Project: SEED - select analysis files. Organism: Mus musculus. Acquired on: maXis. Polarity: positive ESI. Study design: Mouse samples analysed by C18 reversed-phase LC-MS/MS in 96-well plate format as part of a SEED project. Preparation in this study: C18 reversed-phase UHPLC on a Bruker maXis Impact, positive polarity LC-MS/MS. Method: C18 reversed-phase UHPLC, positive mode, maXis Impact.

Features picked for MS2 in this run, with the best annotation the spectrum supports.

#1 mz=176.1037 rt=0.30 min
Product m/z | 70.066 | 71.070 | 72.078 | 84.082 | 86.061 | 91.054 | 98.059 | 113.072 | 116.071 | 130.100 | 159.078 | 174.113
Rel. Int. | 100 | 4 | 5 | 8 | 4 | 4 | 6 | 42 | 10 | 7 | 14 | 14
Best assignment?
Best structure, with high confidence: Citrulline, NC(=O)NCCCC(N)C(=O)O (C6H13N3O3, [M+H]+). Class: Carboxylic acids and derivatives. Confidence 0.92.
Peak formulas, by exact mass: m/z 116.071 C5H10NO2+ from *CCCC(N)C(=O)O | m/z 113.072 C5H9N2O+ loss of CH5NO2 | m/z 98.059 C5H8NO+ loss of CH6N2O2 | m/z 86.061 C4H8NO+ loss of C2H6N2O2 | m/z 84.082 C5H10N+ loss of CH4N2O3 | m/z 70.066 C4H8N+
Ranked candidates for C6H13N3O3 [M+H]+: Citrulline, NC(=O)NCCCC(N)C(=O)O, p=0.92 | other, p=0.08

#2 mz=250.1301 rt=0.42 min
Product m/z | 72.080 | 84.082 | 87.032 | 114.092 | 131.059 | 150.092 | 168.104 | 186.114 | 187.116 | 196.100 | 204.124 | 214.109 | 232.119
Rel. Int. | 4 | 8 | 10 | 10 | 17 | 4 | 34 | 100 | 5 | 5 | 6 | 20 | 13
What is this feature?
Likely formula C10H19NO6 ([M+H]+, ion C10H20NO6+). Class: Carboxylic acids and derivatives. Confidence 0.97.
Peak formulas, by exact mass: m/z 232.119 C10H18NO5+ loss of H2O | m/z 214.109 C10H16NO4+ loss of 2 H2O | m/z 204.124 C9H18NO4+ loss of CH2O2 | m/z 186.114 C9H16NO3+ loss of CH2O2 + H2O | m/z 168.104 C9H14NO2+ loss of CH6O4 | m/z 150.092 C9H12NO+ | m/z 114.092 C6H12NO+ | m/z 84.082 C5H10N+ | m/z 72.080 C4H10N+
Ranked candidates for C10H19NO6 [M+H]+: CC(C)C(NCC(=O)C(O)C(O)CO)C(=O)O, p=0.10 | CC(C)C(NCC1(O)OCC(O)C1O)C(=O)O (in silico), p=0.06 | CC(C)C(NC(C=O)C(O)C(O)CO)C(=O)O (in silico), p=0.03 | other, p=0.81

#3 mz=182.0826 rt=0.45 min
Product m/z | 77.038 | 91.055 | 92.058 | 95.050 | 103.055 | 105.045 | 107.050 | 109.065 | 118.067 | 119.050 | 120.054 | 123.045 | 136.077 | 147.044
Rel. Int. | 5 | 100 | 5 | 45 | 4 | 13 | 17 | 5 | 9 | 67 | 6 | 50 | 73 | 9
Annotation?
[M+H]+, C9H11NO3, NC(Cc1ccc(O)cc1)C(=O)O, Tyrosine [level 2]. Class: Carboxylic acids and derivatives.
Peak formulas, by exact mass: m/z 147.044 C9H7O2+ loss of H2O + NH3 | m/z 136.077 C8H10NO+ tyrosine immonium | m/z 123.045 C7H7O2+ loss of C2H5NO | m/z 119.050 C8H7O+ loss of CH5NO2 | m/z 118.067 C8H8N+ loss of CH2O2 + H2O | m/z 109.065 C7H9O+ from *Cc1ccc(O)cc1 | m/z 107.050 C7H7O+ hydroxybenzyl | m/z 103.055 C8H7+ loss of CH5NO3 | m/z 95.050 C6H7O+ from *c1ccc(O)cc1 | m/z 91.055 C7H7+ benzyl/tropylium | m/z 77.038 C6H5+ phenyl

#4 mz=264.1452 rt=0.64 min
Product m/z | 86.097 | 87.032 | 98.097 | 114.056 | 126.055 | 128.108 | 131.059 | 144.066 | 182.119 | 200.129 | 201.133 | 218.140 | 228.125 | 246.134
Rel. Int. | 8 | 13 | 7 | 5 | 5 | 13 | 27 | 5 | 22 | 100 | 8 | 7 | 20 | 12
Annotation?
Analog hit: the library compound | CC(C)(C)C(N)C(=O)OCC(=O)C(O)C(O)C(O)CO | [M+H]+ | delta -30.0106 | -CH2O. (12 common, 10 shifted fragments) Ion C11H22NO6+, neutral C11H21NO6. Treat the relationship as a lead only.
Peak formulas, by exact mass: m/z 246.134 C11H20NO5+ loss of H2O | m/z 228.125 C11H18NO4+ loss of 2 H2O | m/z 218.140 C10H20NO4+ loss of CH2O2 | m/z 200.129 C10H18NO3+ loss of CH2O2 + H2O | m/z 182.119 C10H16NO2+ loss of CH6O4 | m/z 128.108 C7H14NO+ | m/z 126.055 C6H8NO2+ | m/z 98.097 C6H12N+ | m/z 86.097 C5H12N+

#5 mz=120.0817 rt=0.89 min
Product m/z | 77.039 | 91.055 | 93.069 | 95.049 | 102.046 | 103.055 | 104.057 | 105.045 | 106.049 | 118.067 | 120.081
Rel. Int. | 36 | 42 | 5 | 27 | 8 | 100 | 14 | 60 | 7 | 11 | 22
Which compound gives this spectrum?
Composition C8H10N+; not identified further. Confidence 1.00.
Peak formulas, by exact mass: m/z 120.081 C8H10N+ (precursor) | m/z 103.055 C8H7+ loss of NH3 | m/z 93.069 C7H9+ loss of HCN | m/z 91.055 C7H7+ loss of CH3N | m/z 77.039 C6H5+ loss of C2H5N

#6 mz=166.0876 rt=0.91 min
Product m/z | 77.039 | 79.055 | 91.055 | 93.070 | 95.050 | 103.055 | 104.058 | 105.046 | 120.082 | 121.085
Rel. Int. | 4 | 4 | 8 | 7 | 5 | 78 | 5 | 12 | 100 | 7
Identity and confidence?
[M+H]+ of Phenylalanine (C9H11NO2); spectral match. NC(Cc1ccccc1)C(=O)O. Compound class: Organic acids and derivatives / Carboxylic acids and derivatives.
Peak formulas, by exact mass: m/z 120.082 C8H10N+ phenylalanine immonium | m/z 103.055 C8H7+ loss of CH5NO2 | m/z 95.050 C6H7O+ loss of C3H5NO | m/z 93.070 C7H9+ from *Cc1ccccc1 | m/z 91.055 C7H7+ benzyl/tropylium | m/z 79.055 C6H7+ from *c1ccccc1

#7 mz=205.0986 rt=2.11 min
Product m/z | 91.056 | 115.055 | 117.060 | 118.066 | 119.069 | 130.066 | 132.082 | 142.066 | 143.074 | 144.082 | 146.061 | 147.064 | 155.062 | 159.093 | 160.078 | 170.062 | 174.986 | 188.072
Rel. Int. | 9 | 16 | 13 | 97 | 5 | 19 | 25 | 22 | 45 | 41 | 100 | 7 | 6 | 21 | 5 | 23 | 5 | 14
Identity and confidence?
Level 2: Tryptophan | C11H12N2O2 | [M+H]+ | NC(Cc1c[nH]c2ccccc12)C(=O)O. Compound class: Indoles and derivatives.
Peak formulas, by exact mass: m/z 188.072 C11H10NO2+ loss of NH3 | m/z 170.062 C11H8NO+ loss of H2O + NH3 | m/z 159.093 C10H11N2+ tryptophan immonium | m/z 146.061 C9H8NO+ loss of C2H5NO | m/z 144.082 C10H10N+ loss of CH3NO2 | m/z 142.066 C10H8N+ loss of CH5NO2 | m/z 132.082 C9H10N+ from *Cc1c[nH]c2ccccc12 | m/z 130.066 C9H8N+ indolylmethyl (quinolinium) | m/z 118.066 C8H8N+ from *c1c[nH]c2ccccc12 | m/z 115.055 C9H7+ loss of C2H6N2O2 | m/z 91.056 C7H7+

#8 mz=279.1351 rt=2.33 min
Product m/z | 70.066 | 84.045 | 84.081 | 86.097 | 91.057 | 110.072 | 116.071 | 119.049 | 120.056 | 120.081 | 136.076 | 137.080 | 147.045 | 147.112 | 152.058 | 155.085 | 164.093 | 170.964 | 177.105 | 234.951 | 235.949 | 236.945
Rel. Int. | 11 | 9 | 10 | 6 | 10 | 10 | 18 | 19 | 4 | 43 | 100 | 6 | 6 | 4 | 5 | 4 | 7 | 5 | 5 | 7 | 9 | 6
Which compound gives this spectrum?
Level 3: C14H18N2O4 | [M+H]+ | tyrosyl-proline or isomer | C(=O)(C(N)Cc1ccc(O)cc1)N1CCCC1C(=O)O. Class: Organic acids and derivatives > Carboxylic acids and derivatives.
Peak formulas, by exact mass: m/z 147.045 C9H7O2+ | m/z 136.076 C8H10NO+ | m/z 120.081 C8H10N+ | m/z 119.049 C8H7O+ | m/z 116.071 C5H10NO2+ | m/z 86.097 C5H12N+ | m/z 84.081 C5H10N+ | m/z 84.045 C4H6NO+ | m/z 70.066 C4H8N+
